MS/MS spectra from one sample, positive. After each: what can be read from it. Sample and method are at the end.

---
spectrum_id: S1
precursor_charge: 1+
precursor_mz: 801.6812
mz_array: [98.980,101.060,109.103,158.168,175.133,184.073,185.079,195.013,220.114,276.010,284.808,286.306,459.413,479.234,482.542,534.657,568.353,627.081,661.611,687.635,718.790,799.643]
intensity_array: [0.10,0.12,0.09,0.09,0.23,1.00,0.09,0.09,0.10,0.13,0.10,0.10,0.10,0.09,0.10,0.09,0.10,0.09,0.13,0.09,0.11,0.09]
label: [null,"C5H9O2+",null,null,"C9H19O3+","C5H15NO4P+",null,null,null,null,null,null,null,null,null,null,null,null,null,null,null,null]
Result: Level 3: SM 41:1;O2 | C46H93N2O6P | [M+H]+. Elutes at 585 s.

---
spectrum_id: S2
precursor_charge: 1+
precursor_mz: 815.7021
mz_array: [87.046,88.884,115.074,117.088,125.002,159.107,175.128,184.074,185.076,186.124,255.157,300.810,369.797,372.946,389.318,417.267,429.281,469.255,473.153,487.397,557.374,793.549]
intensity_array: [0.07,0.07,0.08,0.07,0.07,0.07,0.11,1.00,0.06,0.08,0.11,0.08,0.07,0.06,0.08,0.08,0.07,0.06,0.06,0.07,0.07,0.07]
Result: [M+H]+ of SM 42:1;O2, C47H95N2O6P (rule-based lipid annotation). Elutes at 606 s.

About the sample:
Study organism: Homo sapiens
MS platform: maXis
Preparation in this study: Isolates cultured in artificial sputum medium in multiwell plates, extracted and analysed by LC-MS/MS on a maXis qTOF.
Medium: artificial sputum medium
Material: culture
Project: CF Strains ASM Media
Repository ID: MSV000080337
